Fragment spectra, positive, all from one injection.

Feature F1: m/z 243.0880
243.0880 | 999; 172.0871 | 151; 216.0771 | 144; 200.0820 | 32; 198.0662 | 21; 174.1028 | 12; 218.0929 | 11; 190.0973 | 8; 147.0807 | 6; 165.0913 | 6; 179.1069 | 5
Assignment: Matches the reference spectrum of lumichrome. Formula C12H10N4O2, ion [M+H]+, structure Cc1cc2nc3nc(O)nc(O)c3nc2cc1C. Class: Pteridines and derivatives. Observed at 5.1 min.
Assigned peaks: 172.0871 = C10H10N3+ (C2HNO2 lost) | 198.0662 = C11H8N3O+ (CH3NO lost) | 200.0820 = C11H10N3O+ (HNCO lost) | 216.0771 = C11H10N3O2+ (HCN lost) | 243.0880 = C12H11N4O2+ precursor

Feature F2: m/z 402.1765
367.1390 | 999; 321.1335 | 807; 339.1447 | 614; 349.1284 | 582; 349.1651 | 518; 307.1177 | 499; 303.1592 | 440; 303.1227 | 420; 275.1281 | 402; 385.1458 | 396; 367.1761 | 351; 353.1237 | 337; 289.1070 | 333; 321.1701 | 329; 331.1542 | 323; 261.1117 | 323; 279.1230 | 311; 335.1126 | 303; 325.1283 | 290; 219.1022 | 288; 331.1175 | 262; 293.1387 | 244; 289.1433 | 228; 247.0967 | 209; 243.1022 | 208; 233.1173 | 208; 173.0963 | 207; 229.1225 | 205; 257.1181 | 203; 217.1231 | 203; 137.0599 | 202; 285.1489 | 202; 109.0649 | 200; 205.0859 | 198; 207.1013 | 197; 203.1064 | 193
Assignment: Ion C18H28NO9+, likely [M+NH4]+ of C18H24O9; structure open. Estimated probability 0.97. Observed at 5.2 min.
Assigned peaks: 109.0649 = C7H9O+ | 137.0599 = C8H9O2+ | 173.0963 = C12H13O+ | 203.1064 = C13H15O2+ (C5H13NO7 lost) | 205.0859 = C12H13O3+ (C6H15NO6 lost) | 207.1013 = C12H15O3+ (C6H13NO6 lost) | 217.1231 = C14H17O2+ (C4H11NO7 lost) | 219.1022 = C13H15O3+ (C5H13NO6 lost) | 229.1225 = C15H17O2+ (C3H11NO7 lost) | 233.1173 = C14H17O3+ (C4H11NO6 lost) | 243.1022 = C15H15O3+ (C3H13NO6 lost) | 257.1181 = C16H17O3+ (C2H11NO6 lost) | 261.1117 = C15H17O4+ (C3H11NO5 lost) | 275.1281 = C16H19O4+ (C2H9NO5 lost) | 279.1230 = C15H19O5+ (C3H9NO4 lost) | 289.1070 = C16H17O5+ (C2H11NO4 lost) | 289.1433 = C17H21O4+ (CH7NO5 lost) | 293.1387 = C16H21O5+ (C2H7NO4 lost) | 303.1227 = C17H19O5+ (CH9NO4 lost) | 307.1177 = C16H19O6+ (C2H9NO3 lost) | 321.1335 = C17H21O6+ (CH7NO3 lost) | 325.1283 = C16H21O7+ (C2H7NO2 lost) | 331.1175 = C18H19O6+ (H9NO3 lost) | 335.1126 = C17H19O7+ (CH9NO2 lost) | 339.1447 = C17H23O7+ (CH5NO2 lost) | 349.1284 = C18H21O7+ (2 H2O + NH3 lost) | 353.1237 = C17H21O8+ (CH7NO lost) | 367.1390 = C18H23O8+ (H2O + NH3 lost)

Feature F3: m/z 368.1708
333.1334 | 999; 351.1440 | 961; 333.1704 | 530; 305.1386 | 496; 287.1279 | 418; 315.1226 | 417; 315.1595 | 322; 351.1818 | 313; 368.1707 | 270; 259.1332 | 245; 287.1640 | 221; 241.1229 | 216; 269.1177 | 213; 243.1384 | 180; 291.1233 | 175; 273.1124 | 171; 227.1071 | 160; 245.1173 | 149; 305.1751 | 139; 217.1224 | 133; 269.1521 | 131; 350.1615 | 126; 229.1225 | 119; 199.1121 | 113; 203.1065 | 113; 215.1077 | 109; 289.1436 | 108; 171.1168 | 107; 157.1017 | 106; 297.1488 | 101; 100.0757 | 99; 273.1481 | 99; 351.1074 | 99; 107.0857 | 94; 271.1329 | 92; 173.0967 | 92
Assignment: Ion C18H26NO7+, likely [M+NH4]+ of C18H22O7; structure open. Estimated probability 0.98. Observed at 5.2 min.
Assigned peaks: 107.0857 = C8H11+ | 157.1017 = C12H13+ | 171.1168 = C13H15+ (C5H11NO7 lost) | 173.0967 = C12H13O+ (C6H13NO6 lost) | 199.1121 = C14H15O+ (C4H11NO6 lost) | 203.1065 = C13H15O2+ (C5H11NO5 lost) | 215.1077 = C14H15O2+ (C4H11NO5 lost) | 217.1224 = C14H17O2+ (C4H9NO5 lost) | 227.1071 = C15H15O2+ (C3H11NO5 lost) | 229.1225 = C15H17O2+ (C3H9NO5 lost) | 241.1229 = C16H17O2+ (C2H9NO5 lost) | 243.1384 = C16H19O2+ (C2H7NO5 lost) | 245.1173 = C15H17O3+ (C3H9NO4 lost) | 259.1332 = C16H19O3+ (C2H7NO4 lost) | 269.1177 = C17H17O3+ (CH9NO4 lost) | 271.1329 = C17H19O3+ (CH7NO4 lost) | 273.1124 = C16H17O4+ (C2H9NO3 lost) | 273.1481 = C17H21O3+ (CH5NO4 lost) | 287.1279 = C17H19O4+ (CH7NO3 lost) | 289.1436 = C17H21O4+ (CH5NO3 lost) | 291.1233 = C16H19O5+ (C2H7NO2 lost) | 305.1386 = C17H21O5+ (CH5NO2 lost) | 315.1226 = C18H19O5+ (2 H2O + NH3 lost) | 333.1334 = C18H21O6+ (H2O + NH3 lost) | 351.1440 = C18H23O7+ (NH3 lost) | 368.1707 = C18H26NO7+ precursor

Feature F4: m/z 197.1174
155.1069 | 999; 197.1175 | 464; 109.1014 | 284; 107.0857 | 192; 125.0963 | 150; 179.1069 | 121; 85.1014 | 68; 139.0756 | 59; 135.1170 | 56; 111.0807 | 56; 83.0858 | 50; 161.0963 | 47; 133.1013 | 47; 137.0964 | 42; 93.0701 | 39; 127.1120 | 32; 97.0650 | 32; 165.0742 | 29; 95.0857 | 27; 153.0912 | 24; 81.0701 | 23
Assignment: Ion formula C11H17O3+; adduct and structure open. Estimated probability 1.00. Observed at 5.2 min.
Assigned peaks: 83.0858 = C6H11+ (C5H6O3 lost) | 85.1014 = C6H13+ (C5H4O3 lost) | 107.0857 = C8H11+ (C3H6O3 lost) | 109.1014 = C8H13+ (C3H4O3 lost) | 111.0807 = C7H11O+ (C4H6O2 lost) | 125.0963 = C8H13O+ (C3H4O2 lost) | 133.1013 = C10H13+ (CH2O2 + H2O lost) | 135.1170 = C10H15+ (CH2O3 lost) | 137.0964 = C9H13O+ (C2H4O2 lost) | 139.0756 = C8H11O2+ (C3H6O lost) | 155.1069 = C9H15O2+ (C2H2O lost) | 161.0963 = C11H13O+ (2 H2O lost) | 179.1069 = C11H15O2+ (H2O lost) | 197.1175 = C11H17O3+ precursor

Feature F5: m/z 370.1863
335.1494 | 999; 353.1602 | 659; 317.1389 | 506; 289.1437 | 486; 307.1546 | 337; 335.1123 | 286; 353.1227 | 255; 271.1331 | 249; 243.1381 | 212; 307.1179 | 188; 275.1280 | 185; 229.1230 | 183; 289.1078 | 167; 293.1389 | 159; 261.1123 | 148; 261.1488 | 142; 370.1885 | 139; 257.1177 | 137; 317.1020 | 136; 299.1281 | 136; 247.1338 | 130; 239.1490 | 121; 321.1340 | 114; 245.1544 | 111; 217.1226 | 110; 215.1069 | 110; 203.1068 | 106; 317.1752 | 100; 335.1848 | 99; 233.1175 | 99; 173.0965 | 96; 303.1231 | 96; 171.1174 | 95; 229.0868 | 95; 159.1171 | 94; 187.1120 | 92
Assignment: Ion C18H28NO7+, likely [M+NH4]+ of C18H24O7; structure open. Estimated probability 0.99. Observed at 5.3 min.
Assigned peaks: 159.1171 = C12H15+ | 171.1174 = C13H15+ (C5H13NO7 lost) | 173.0965 = C12H13O+ (C6H15NO6 lost) | 187.1120 = C13H15O+ (C5H13NO6 lost) | 203.1068 = C13H15O2+ (C5H13NO5 lost) | 217.1226 = C14H17O2+ (C4H11NO5 lost) | 229.1230 = C15H17O2+ (C3H11NO5 lost) | 233.1175 = C14H17O3+ (C4H11NO4 lost) | 239.1490 = C10H23O6+ (C8H5NO lost) | 243.1381 = C16H19O2+ (C2H9NO5 lost) | 245.1544 = C16H21O2+ (C2H7NO5 lost) | 247.1338 = C15H19O3+ (C3H9NO4 lost) | 257.1177 = C16H17O3+ (C2H11NO4 lost) | 261.1123 = C15H17O4+ (C3H11NO3 lost) | 261.1488 = C16H21O3+ (C2H7NO4 lost) | 271.1331 = C17H19O3+ (CH9NO4 lost) | 275.1280 = C16H19O4+ (C2H9NO3 lost) | 289.1078 = C16H17O5+ (C2H11NO2 lost) | 289.1437 = C17H21O4+ (CH7NO3 lost) | 293.1389 = C16H21O5+ (C2H7NO2 lost) | 299.1281 = C18H19O4+ (H9NO3 lost) | 303.1231 = C17H19O5+ (CH9NO2 lost) | 307.1179 = C16H19O6+ (C2H9NO lost) | 307.1546 = C17H23O5+ (CH5NO2 lost) | 317.1389 = C18H21O5+ (2 H2O + NH3 lost) | 321.1340 = C17H21O6+ (CH7NO lost) | 335.1494 = C18H23O6+ (H2O + NH3 lost) | 353.1602 = C18H25O7+ (NH3 lost) | 370.1885 = C18H28NO7+ precursor

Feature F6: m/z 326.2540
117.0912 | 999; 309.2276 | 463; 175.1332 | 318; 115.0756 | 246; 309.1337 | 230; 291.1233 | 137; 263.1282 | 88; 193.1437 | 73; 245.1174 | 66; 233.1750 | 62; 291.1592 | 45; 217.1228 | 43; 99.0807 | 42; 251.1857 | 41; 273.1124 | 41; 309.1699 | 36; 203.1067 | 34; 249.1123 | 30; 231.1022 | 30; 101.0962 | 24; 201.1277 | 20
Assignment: Ion C15H36NO6+, likely [M+NH4]+ of C15H32O6; structure open. Likely class: Organooxygen compounds. Estimated probability 1.00. Observed at 5.3 min.
Assigned peaks: 99.0807 = C6H11O+ | 115.0756 = C6H11O2+ | 117.0912 = C6H13O2+ | 175.1332 = C9H19O3+ (C6H17NO3 lost) | 193.1437 = C9H21O4+ (C6H15NO2 lost) | 233.1750 = C12H25O4+ (C3H11NO2 lost) | 251.1857 = C12H27O5+ (C3H9NO lost) | 309.2276 = C15H33O6+ (NH3 lost)

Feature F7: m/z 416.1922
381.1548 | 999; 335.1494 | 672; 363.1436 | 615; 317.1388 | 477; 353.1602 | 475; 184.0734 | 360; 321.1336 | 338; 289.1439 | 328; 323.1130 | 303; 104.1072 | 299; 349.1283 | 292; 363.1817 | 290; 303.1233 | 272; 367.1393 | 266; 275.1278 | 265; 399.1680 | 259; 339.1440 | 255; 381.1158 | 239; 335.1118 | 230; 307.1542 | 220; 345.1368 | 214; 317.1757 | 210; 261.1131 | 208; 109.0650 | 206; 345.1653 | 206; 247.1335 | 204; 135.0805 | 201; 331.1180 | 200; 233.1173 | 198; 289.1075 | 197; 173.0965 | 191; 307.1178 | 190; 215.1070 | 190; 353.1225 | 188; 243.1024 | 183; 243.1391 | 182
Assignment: The ion is best explained as C19H30NO9+. Observed at 5.4 min.
Assigned peaks: 109.0650 = C7H9O+ | 135.0805 = C9H11O+ | 173.0965 = C12H13O+ | 184.0734 = C9H12O4+• | 215.1070 = C14H15O2+ | 233.1173 = C14H17O3+ (C5H13NO6 lost) | 243.1391 = C16H19O2+ (C3H11NO7 lost) | 247.1335 = C15H19O3+ (C4H11NO6 lost) | 275.1278 = C16H19O4+ (C3H11NO5 lost) | 289.1075 = C16H17O5+ (C3H13NO4 lost) | 289.1439 = C17H21O4+ (C2H9NO5 lost) | 303.1233 = C17H19O5+ (C2H11NO4 lost) | 307.1178 = C16H19O6+ (C3H11NO3 lost) | 307.1542 = C17H23O5+ (C2H7NO4 lost) | 317.1388 = C18H21O5+ (CH9NO4 lost) | 321.1336 = C17H21O6+ (C2H9NO3 lost) | 323.1130 = C16H19O7+ (C3H11NO2 lost) | 331.1180 = C18H19O6+ (CH11NO3 lost) | 335.1494 = C18H23O6+ (CH7NO3 lost) | 339.1440 = C17H23O7+ (C2H7NO2 lost) | 349.1283 = C18H21O7+ (CH9NO2 lost) | 353.1225 = C17H21O8+ (C2H9NO lost) | 353.1602 = C18H25O7+ (CH5NO2 lost) | 363.1436 = C19H23O7+ (2 H2O + NH3 lost) | 367.1393 = C18H23O8+ (CH7NO lost) | 381.1548 = C19H25O8+ (H2O + NH3 lost)

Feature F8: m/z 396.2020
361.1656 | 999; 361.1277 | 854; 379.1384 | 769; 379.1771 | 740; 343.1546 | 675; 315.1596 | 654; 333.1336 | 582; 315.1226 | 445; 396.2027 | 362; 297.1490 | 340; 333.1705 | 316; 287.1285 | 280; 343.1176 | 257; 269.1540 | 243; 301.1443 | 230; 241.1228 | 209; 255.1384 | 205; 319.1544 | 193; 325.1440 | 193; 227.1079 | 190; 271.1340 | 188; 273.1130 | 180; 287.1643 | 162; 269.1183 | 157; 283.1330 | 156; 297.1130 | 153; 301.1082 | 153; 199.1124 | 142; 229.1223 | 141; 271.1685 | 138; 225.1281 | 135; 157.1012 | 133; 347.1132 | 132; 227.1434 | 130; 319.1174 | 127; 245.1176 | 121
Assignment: Ion C20H30NO7+, likely [M+NH4]+ of C20H26O7; structure open. Estimated probability 0.99. Observed at 5.4 min.
Assigned peaks: 157.1012 = C12H13+ | 199.1124 = C14H15O+ (C6H15NO6 lost) | 227.1434 = C16H19O+ (C4H11NO6 lost) | 229.1223 = C15H17O2+ (C5H13NO5 lost) | 245.1176 = C15H17O3+ (C5H13NO4 lost) | 255.1384 = C17H19O2+ (C3H11NO5 lost) | 269.1183 = C17H17O3+ (C3H13NO4 lost) | 269.1540 = C18H21O2+ (C2H9NO5 lost) | 271.1340 = C17H19O3+ (C3H11NO4 lost) | 283.1330 = C18H19O3+ (C2H11NO4 lost) | 287.1285 = C17H19O4+ (C3H11NO3 lost) | 287.1643 = C18H23O3+ (C2H7NO4 lost) | 297.1130 = C18H17O4+ (C2H13NO3 lost) | 297.1490 = C19H21O3+ (CH9NO4 lost) | 301.1082 = C17H17O5+ (C3H13NO2 lost) | 301.1443 = C18H21O4+ (C2H9NO3 lost) | 315.1226 = C18H19O5+ (C2H11NO2 lost) | 315.1596 = C19H23O4+ (CH7NO3 lost) | 319.1174 = C17H19O6+ (C3H11NO lost) | 319.1544 = C18H23O5+ (C2H7NO2 lost) | 325.1440 = C20H21O4+ (H9NO3 lost) | 333.1336 = C18H21O6+ (C2H9NO lost) | 333.1705 = C19H25O5+ (CH5NO2 lost) | 343.1546 = C20H23O5+ (2 H2O + NH3 lost) | 361.1656 = C20H25O6+ (H2O + NH3 lost) | 396.2027 = C20H30NO7+ precursor

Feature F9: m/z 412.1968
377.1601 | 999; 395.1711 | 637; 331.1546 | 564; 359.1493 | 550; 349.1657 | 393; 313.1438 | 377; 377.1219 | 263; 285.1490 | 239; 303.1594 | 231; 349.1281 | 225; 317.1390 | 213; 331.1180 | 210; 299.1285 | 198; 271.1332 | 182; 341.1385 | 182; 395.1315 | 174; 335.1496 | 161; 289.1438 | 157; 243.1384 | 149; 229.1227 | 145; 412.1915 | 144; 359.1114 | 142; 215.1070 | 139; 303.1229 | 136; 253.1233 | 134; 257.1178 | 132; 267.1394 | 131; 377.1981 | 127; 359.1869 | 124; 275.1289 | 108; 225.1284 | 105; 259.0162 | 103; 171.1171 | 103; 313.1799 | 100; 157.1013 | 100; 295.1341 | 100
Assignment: Ion C20H30NO8+, likely [M+NH4]+ of C20H26O8; structure open. Estimated probability 0.97. Observed at 5.4 min.
Assigned peaks: 157.1013 = C12H13+ | 171.1171 = C13H15+ | 215.1070 = C14H15O2+ (C6H15NO6 lost) | 225.1284 = C16H17O+ (C4H13NO7 lost) | 229.1227 = C15H17O2+ (C5H13NO6 lost) | 243.1384 = C16H19O2+ (C4H11NO6 lost) | 253.1233 = C17H17O2+ (C3H13NO6 lost) | 271.1332 = C17H19O3+ (C3H11NO5 lost) | 275.1289 = C16H19O4+ (C4H11NO4 lost) | 285.1490 = C18H21O3+ (C2H9NO5 lost) | 289.1438 = C17H21O4+ (C3H9NO4 lost) | 295.1341 = C19H19O3+ (CH11NO5 lost) | 299.1285 = C18H19O4+ (C2H11NO4 lost) | 303.1229 = C17H19O5+ (C3H11NO3 lost) | 303.1594 = C18H23O4+ (C2H7NO4 lost) | 313.1438 = C19H21O4+ (CH9NO4 lost) | 317.1390 = C18H21O5+ (C2H9NO3 lost) | 331.1180 = C18H19O6+ (C2H11NO2 lost) | 331.1546 = C19H23O5+ (CH7NO3 lost) | 335.1496 = C18H23O6+ (C2H7NO2 lost) | 341.1385 = C20H21O5+ (H9NO3 lost) | 349.1281 = C18H21O7+ (C2H9NO lost) | 349.1657 = C19H25O6+ (CH5NO2 lost) | 359.1493 = C20H23O6+ (2 H2O + NH3 lost) | 377.1601 = C20H25O7+ (H2O + NH3 lost) | 395.1711 = C20H27O8+ (NH3 lost)

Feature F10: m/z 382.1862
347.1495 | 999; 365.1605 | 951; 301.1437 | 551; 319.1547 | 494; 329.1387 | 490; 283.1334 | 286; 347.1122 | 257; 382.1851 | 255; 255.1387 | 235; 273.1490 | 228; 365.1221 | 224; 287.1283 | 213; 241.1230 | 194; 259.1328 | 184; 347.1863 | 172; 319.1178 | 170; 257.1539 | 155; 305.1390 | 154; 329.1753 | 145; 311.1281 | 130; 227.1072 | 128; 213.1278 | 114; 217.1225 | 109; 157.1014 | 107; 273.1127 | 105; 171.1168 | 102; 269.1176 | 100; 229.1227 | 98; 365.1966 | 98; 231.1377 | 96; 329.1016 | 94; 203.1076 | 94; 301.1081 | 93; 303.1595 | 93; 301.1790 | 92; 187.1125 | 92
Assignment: Ion C19H28NO7+, likely [M+NH4]+ of C19H24O7; structure open. Estimated probability 0.98. Observed at 5.4 min.
Assigned peaks: 157.1014 = C12H13+ | 171.1168 = C13H15+ | 187.1125 = C13H15O+ (C6H13NO6 lost) | 203.1076 = C13H15O2+ (C6H13NO5 lost) | 213.1278 = C15H17O+ (C4H11NO6 lost) | 217.1225 = C14H17O2+ (C5H11NO5 lost) | 229.1227 = C15H17O2+ (C4H11NO5 lost) | 231.1377 = C15H19O2+ (C4H9NO5 lost) | 241.1230 = C16H17O2+ (C3H11NO5 lost) | 255.1387 = C17H19O2+ (C2H9NO5 lost) | 257.1539 = C17H21O2+ (C2H7NO5 lost) | 259.1328 = C16H19O3+ (C3H9NO4 lost) | 269.1176 = C17H17O3+ (C2H11NO4 lost) | 273.1127 = C16H17O4+ (C3H11NO3 lost) | 273.1490 = C17H21O3+ (C2H7NO4 lost) | 283.1334 = C18H19O3+ (CH9NO4 lost) | 287.1283 = C17H19O4+ (C2H9NO3 lost) | 301.1081 = C17H17O5+ (C2H11NO2 lost) | 301.1437 = C18H21O4+ (CH7NO3 lost) | 303.1595 = C18H23O4+ (CH5NO3 lost) | 305.1390 = C17H21O5+ (C2H7NO2 lost) | 311.1281 = C19H19O4+ (H9NO3 lost) | 319.1178 = C17H19O6+ (C2H9NO lost) | 319.1547 = C18H23O5+ (CH5NO2 lost) | 329.1387 = C19H21O5+ (2 H2O + NH3 lost) | 347.1495 = C19H23O6+ (H2O + NH3 lost) | 365.1605 = C19H25O7+ (NH3 lost) | 382.1851 = C19H28NO7+ precursor

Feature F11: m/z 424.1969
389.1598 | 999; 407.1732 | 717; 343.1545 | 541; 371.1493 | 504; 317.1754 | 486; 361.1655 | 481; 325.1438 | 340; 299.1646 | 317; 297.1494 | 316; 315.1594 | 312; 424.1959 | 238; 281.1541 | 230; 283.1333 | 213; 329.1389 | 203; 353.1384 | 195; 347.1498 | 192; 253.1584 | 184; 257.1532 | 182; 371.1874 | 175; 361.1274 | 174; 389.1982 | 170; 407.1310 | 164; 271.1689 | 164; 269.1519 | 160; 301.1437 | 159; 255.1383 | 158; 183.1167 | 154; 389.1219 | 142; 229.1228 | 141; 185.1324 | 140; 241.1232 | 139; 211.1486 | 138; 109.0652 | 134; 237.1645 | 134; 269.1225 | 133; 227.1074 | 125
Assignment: Ion C21H30NO8+, likely [M+NH4]+ of C21H26O8; structure open. Estimated probability 0.94. Observed at 5.4 min.
Assigned peaks: 109.0652 = C7H9O+ | 183.1167 = C14H15+ | 185.1324 = C14H17+ | 211.1486 = C16H19+ | 227.1074 = C15H15O2+ (C6H15NO6 lost) | 229.1228 = C15H17O2+ (C6H13NO6 lost) | 237.1645 = C18H21+ (C3H9NO8 lost) | 241.1232 = C16H17O2+ (C5H13NO6 lost) | 253.1584 = C18H21O+ (C3H9NO7 lost) | 255.1383 = C17H19O2+ (C4H11NO6 lost) | 257.1532 = C17H21O2+ (C4H9NO6 lost) | 271.1689 = C18H23O2+ (C3H7NO6 lost) | 281.1541 = C19H21O2+ (C2H9NO6 lost) | 283.1333 = C18H19O3+ (C3H11NO5 lost) | 297.1494 = C19H21O3+ (C2H9NO5 lost) | 299.1646 = C19H23O3+ (C2H7NO5 lost) | 301.1437 = C18H21O4+ (C3H9NO4 lost) | 315.1594 = C19H23O4+ (C2H7NO4 lost) | 317.1754 = C19H25O4+ (C2H5NO4 lost) | 325.1438 = C20H21O4+ (CH9NO4 lost) | 329.1389 = C19H21O5+ (C2H9NO3 lost) | 343.1545 = C20H23O5+ (CH7NO3 lost) | 347.1498 = C19H23O6+ (C2H7NO2 lost) | 353.1384 = C21H21O5+ (H9NO3 lost) | 361.1655 = C20H25O6+ (CH5NO2 lost) | 371.1493 = C21H23O6+ (2 H2O + NH3 lost) | 389.1598 = C21H25O7+ (H2O + NH3 lost) | 424.1959 = C21H30NO8+ precursor

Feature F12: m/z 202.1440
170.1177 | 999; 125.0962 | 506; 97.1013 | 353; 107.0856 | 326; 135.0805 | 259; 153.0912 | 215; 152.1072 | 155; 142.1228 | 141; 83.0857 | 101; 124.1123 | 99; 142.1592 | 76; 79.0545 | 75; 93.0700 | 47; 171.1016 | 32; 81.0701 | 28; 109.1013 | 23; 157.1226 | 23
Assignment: Ion formula C10H20NO3+; adduct and structure open. Likely class: Fatty Acyls. Estimated probability 1.00. Observed at 5.5 min.
Assigned peaks: 79.0545 = C6H7+ (C4H13NO3 lost) | 83.0857 = C6H11+ (C4H9NO3 lost) | 93.0700 = C7H9+ (C3H11NO3 lost) | 97.1013 = C7H13+ (C3H7NO3 lost) | 107.0856 = C8H11+ (C2H9NO3 lost) | 124.1123 = C8H14N+ (C2H6O3 lost) | 125.0962 = C8H13O+ (C2H7NO2 lost) | 135.0805 = C9H11O+ (CH9NO2 lost) | 142.1228 = C8H16NO+ (C2H4O2 lost) | 152.1072 = C9H14NO+ (CH6O2 lost) | 153.0912 = C9H13O2+ (CH7NO lost) | 170.1177 = C9H16NO2+ (CH4O lost)

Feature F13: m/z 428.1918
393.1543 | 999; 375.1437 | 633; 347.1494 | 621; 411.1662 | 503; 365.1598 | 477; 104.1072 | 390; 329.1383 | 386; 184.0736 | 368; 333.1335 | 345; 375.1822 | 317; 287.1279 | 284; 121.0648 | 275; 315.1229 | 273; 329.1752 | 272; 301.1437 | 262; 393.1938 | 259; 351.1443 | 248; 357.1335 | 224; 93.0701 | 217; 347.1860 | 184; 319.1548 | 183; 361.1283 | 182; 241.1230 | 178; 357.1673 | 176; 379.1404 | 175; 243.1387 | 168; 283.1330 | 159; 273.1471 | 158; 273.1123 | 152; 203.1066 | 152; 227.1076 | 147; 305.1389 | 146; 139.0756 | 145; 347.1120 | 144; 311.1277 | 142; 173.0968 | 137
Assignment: Formula only (level 4): ion C20H30NO9+; adduct uncertain. Observed at 5.5 min.
Assigned peaks: 93.0701 = C7H9+ | 121.0648 = C8H9O+ | 139.0756 = C8H11O2+ | 173.0968 = C12H13O+ | 184.0736 = C9H12O4+• | 203.1066 = C13H15O2+ | 227.1076 = C15H15O2+ | 243.1387 = C16H19O2+ (C4H11NO7 lost) | 283.1330 = C18H19O3+ (C2H11NO6 lost) | 287.1279 = C17H19O4+ (C3H11NO5 lost) | 301.1437 = C18H21O4+ (C2H9NO5 lost) | 305.1389 = C17H21O5+ (C3H9NO4 lost) | 311.1277 = C19H19O4+ (CH11NO5 lost) | 315.1229 = C18H19O5+ (C2H11NO4 lost) | 319.1548 = C18H23O5+ (C2H7NO4 lost) | 329.1383 = C19H21O5+ (CH9NO4 lost) | 333.1335 = C18H21O6+ (C2H9NO3 lost) | 347.1120 = C18H19O7+ (C2H11NO2 lost) | 347.1494 = C19H23O6+ (CH7NO3 lost) | 351.1443 = C18H23O7+ (C2H7NO2 lost) | 357.1335 = C20H21O6+ (H9NO3 lost) | 361.1283 = C19H21O7+ (CH9NO2 lost) | 365.1598 = C19H25O7+ (CH5NO2 lost) | 375.1437 = C20H23O7+ (2 H2O + NH3 lost) | 379.1404 = C19H23O8+ (CH7NO lost) | 393.1543 = C20H25O8+ (H2O + NH3 lost) | 411.1662 = C20H27O9+ (NH3 lost)

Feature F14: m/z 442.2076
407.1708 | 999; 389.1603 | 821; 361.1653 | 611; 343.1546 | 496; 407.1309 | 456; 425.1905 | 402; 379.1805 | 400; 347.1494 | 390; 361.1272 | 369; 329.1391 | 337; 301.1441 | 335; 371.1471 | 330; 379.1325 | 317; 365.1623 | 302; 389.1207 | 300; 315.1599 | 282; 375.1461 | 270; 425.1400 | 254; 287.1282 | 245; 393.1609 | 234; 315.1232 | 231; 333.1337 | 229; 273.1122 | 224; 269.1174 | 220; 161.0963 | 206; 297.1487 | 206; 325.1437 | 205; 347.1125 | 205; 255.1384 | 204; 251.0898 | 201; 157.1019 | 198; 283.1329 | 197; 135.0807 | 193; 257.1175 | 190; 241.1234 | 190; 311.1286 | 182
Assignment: Ion C21H32NO9+, likely [M+NH4]+ of C21H28O9; structure open. Estimated probability 0.96. Observed at 5.5 min.
Assigned peaks: 135.0807 = C9H11O+ | 157.1019 = C12H13+ | 161.0963 = C11H13O+ | 241.1234 = C16H17O2+ | 283.1329 = C18H19O3+ (C3H13NO6 lost) | 297.1487 = C19H21O3+ (C2H11NO6 lost) | 301.1441 = C18H21O4+ (C3H11NO5 lost) | 311.1286 = C19H19O4+ (C2H13NO5 lost) | 315.1232 = C18H19O5+ (C3H13NO4 lost) | 315.1599 = C19H23O4+ (C2H9NO5 lost) | 325.1437 = C20H21O4+ (CH11NO5 lost) | 329.1391 = C19H21O5+ (C2H11NO4 lost) | 333.1337 = C18H21O6+ (C3H11NO3 lost) | 343.1546 = C20H23O5+ (CH9NO4 lost) | 347.1125 = C18H19O7+ (C3H13NO2 lost) | 347.1494 = C19H23O6+ (C2H9NO3 lost) | 361.1653 = C20H25O6+ (CH7NO3 lost) | 389.1603 = C21H25O7+ (2 H2O + NH3 lost) | 407.1708 = C21H27O8+ (H2O + NH3 lost)

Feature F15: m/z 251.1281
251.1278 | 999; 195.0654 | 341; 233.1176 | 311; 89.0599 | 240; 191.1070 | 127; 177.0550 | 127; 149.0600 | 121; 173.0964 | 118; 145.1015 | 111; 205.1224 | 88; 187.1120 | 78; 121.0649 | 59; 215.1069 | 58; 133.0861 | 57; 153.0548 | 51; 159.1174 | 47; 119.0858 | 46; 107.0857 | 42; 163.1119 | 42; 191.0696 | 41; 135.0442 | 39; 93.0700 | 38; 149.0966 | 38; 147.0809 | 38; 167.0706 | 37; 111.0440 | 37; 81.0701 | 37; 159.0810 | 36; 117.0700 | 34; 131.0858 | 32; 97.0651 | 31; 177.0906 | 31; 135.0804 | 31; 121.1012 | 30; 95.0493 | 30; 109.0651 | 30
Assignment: Ion C14H19O4+, likely [M+H]+ of C14H18O4; structure open. Estimated probability 0.93. Observed at 5.5 min.
Assigned peaks: 81.0701 = C6H9+ (C8H10O4 lost) | 93.0700 = C7H9+ (C7H10O4 lost) | 95.0493 = C6H7O+ (C8H12O3 lost) | 97.0651 = C6H9O+ (C8H10O3 lost) | 107.0857 = C8H11+ (C6H8O4 lost) | 109.0651 = C7H9O+ (C7H10O3 lost) | 111.0440 = C6H7O2+ (C8H12O2 lost) | 117.0700 = C9H9+ (C5H10O4 lost) | 119.0858 = C9H11+ (C5H8O4 lost) | 121.0649 = C8H9O+ (C6H10O3 lost) | 121.1012 = C9H13+ (C5H6O4 lost) | 131.0858 = C10H11+ (C4H8O4 lost) | 135.0442 = C8H7O2+ (C6H12O2 lost) | 135.0804 = C9H11O+ (C5H8O3 lost) | 145.1015 = C11H13+ (C3H6O4 lost) | 147.0809 = C10H11O+ (C4H8O3 lost) | 149.0600 = C9H9O2+ (C5H10O2 lost) | 149.0966 = C10H13O+ (C4H6O3 lost) | 153.0548 = C8H9O3+ (C6H10O lost) | 159.0810 = C11H11O+ (C3H8O3 lost) | 159.1174 = C12H15+ (C2H4O4 lost) | 163.1119 = C11H15O+ (C3H4O3 lost) | 167.0706 = C9H11O3+ (C5H8O lost) | 173.0964 = C12H13O+ (C2H6O3 lost) | 177.0550 = C10H9O3+ (C4H10O lost) | 177.0906 = C11H13O2+ (C3H6O2 lost) | 187.1120 = C13H15O+ (CH2O2 + H2O lost) | 191.0696 = C11H11O3+ (C3H8O lost) | 191.1070 = C12H15O2+ (C2H4O2 lost) | 195.0654 = C10H11O4+ (C4H8 lost) | 205.1224 = C13H17O2+ (CH2O2 lost) | 215.1069 = C14H15O2+ (2 H2O lost) | 233.1176 = C14H17O3+ (H2O lost) | 251.1278 = C14H19O4+ precursor

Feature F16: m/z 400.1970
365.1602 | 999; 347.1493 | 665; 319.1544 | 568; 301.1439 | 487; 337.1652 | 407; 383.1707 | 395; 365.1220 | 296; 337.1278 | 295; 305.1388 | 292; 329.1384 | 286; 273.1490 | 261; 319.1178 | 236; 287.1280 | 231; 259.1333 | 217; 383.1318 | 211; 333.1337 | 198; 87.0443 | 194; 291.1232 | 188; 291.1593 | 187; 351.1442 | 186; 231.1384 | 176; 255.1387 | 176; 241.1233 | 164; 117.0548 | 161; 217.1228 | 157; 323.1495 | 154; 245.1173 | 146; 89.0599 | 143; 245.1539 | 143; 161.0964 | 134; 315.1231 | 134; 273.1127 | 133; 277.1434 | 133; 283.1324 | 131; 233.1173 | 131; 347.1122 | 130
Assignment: Ion C19H30NO8+, likely [M+NH4]+ of C19H26O8; structure open. Estimated probability 0.96. Observed at 5.5 min.
Assigned peaks: 87.0443 = C4H7O2+ | 89.0599 = C4H9O2+ | 117.0548 = C5H9O3+ | 161.0964 = C11H13O+ | 217.1228 = C14H17O2+ (C5H13NO6 lost) | 231.1384 = C15H19O2+ (C4H11NO6 lost) | 233.1173 = C14H17O3+ (C5H13NO5 lost) | 241.1233 = C16H17O2+ (C3H13NO6 lost) | 245.1539 = C16H21O2+ (C3H9NO6 lost) | 255.1387 = C17H19O2+ (C2H11NO6 lost) | 259.1333 = C16H19O3+ (C3H11NO5 lost) | 273.1127 = C16H17O4+ (C3H13NO4 lost) | 273.1490 = C17H21O3+ (C2H9NO5 lost) | 277.1434 = C16H21O4+ (C3H9NO4 lost) | 283.1324 = C18H19O3+ (CH11NO5 lost) | 287.1280 = C17H19O4+ (C2H11NO4 lost) | 291.1232 = C16H19O5+ (C3H11NO3 lost) | 291.1593 = C17H23O4+ (C2H7NO4 lost) | 301.1439 = C18H21O4+ (CH9NO4 lost) | 305.1388 = C17H21O5+ (C2H9NO3 lost) | 315.1231 = C18H19O5+ (CH11NO3 lost) | 319.1178 = C17H19O6+ (C2H11NO2 lost) | 319.1544 = C18H23O5+ (CH7NO3 lost) | 323.1495 = C17H23O6+ (C2H7NO2 lost) | 329.1384 = C19H21O5+ (H9NO3 lost) | 333.1337 = C18H21O6+ (CH9NO2 lost) | 337.1278 = C17H21O7+ (C2H9NO lost) | 337.1652 = C18H25O6+ (CH5NO2 lost) | 347.1493 = C19H23O6+ (2 H2O + NH3 lost) | 351.1442 = C18H23O7+ (CH7NO lost) | 365.1602 = C19H25O7+ (H2O + NH3 lost) | 383.1707 = C19H27O8+ (NH3 lost)

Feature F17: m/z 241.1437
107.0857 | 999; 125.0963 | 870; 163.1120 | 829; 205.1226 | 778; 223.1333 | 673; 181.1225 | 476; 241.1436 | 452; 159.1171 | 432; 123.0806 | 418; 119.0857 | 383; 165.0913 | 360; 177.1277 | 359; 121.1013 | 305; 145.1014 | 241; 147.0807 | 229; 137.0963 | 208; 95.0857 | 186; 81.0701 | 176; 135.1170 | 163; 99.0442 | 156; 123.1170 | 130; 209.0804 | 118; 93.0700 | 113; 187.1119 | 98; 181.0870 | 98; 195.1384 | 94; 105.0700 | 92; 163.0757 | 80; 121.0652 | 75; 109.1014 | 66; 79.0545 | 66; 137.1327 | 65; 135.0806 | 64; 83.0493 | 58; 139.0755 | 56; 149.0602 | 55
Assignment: Ion C13H21O4+, likely [M+H]+ of C13H20O4; structure open. Estimated probability 0.86. Observed at 5.5 min.
Assigned peaks: 79.0545 = C6H7+ (C7H14O4 lost) | 81.0701 = C6H9+ (C7H12O4 lost) | 83.0493 = C5H7O+ (C8H14O3 lost) | 93.0700 = C7H9+ (C6H12O4 lost) | 95.0857 = C7H11+ (C6H10O4 lost) | 99.0442 = C5H7O2+ (C8H14O2 lost) | 105.0700 = C8H9+ (C5H12O4 lost) | 107.0857 = C8H11+ (C5H10O4 lost) | 109.1014 = C8H13+ (C5H8O4 lost) | 119.0857 = C9H11+ (C4H10O4 lost) | 121.0652 = C8H9O+ (C5H12O3 lost) | 121.1013 = C9H13+ (C4H8O4 lost) | 123.0806 = C8H11O+ (C5H10O3 lost) | 123.1170 = C9H15+ (C4H6O4 lost) | 125.0963 = C8H13O+ (C5H8O3 lost) | 135.0806 = C9H11O+ (C4H10O3 lost) | 135.1170 = C10H15+ (C3H6O4 lost) | 137.0963 = C9H13O+ (C4H8O3 lost) | 137.1327 = C10H17+ (C3H4O4 lost) | 139.0755 = C8H11O2+ (C5H10O2 lost) | 145.1014 = C11H13+ (C2H8O4 lost) | 147.0807 = C10H11O+ (C3H10O3 lost) | 159.1171 = C12H15+ (CH6O4 lost) | 163.0757 = C10H11O2+ (C3H10O2 lost) | 163.1120 = C11H15O+ (C2H6O3 lost) | 165.0913 = C10H13O2+ (C3H8O2 lost) | 177.1277 = C12H17O+ (CH2O2 + H2O lost) | 181.0870 = C10H13O3+ (C3H8O lost) | 181.1225 = C11H17O2+ (C2H4O2 lost) | 187.1119 = C13H15O+ (3 H2O lost) | 195.1384 = C12H19O2+ (CH2O2 lost) | 205.1226 = C13H17O2+ (2 H2O lost) | 223.1333 = C13H19O3+ (H2O lost) | 241.1436 = C13H21O4+ precursor

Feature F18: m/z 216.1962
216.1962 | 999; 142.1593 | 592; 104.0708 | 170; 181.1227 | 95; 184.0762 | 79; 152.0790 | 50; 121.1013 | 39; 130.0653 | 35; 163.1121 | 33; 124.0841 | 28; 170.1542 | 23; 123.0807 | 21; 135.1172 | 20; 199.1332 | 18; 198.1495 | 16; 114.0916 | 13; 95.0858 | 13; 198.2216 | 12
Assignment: Ion C12H26NO2+, likely [M+H]+ of C12H25NO2; structure open. Likely class: Carboxylic acids and derivatives. Estimated probability 0.95. Observed at 5.5 min.
Assigned peaks: 104.0708 = C4H10NO2+ (C8H16 lost) | 121.1013 = C9H13+ (C3H13NO2 lost) | 142.1593 = C9H20N+ (C3H6O2 lost) | 216.1962 = C12H26NO2+ precursor

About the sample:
Source given for the study: Ocean Environmental Samples
Mass spectrometer: Q Exactive
Sample metadata: method: Q Exactive
Title: 220420 EcoHABMBARI0421 EnvMetabOrbi
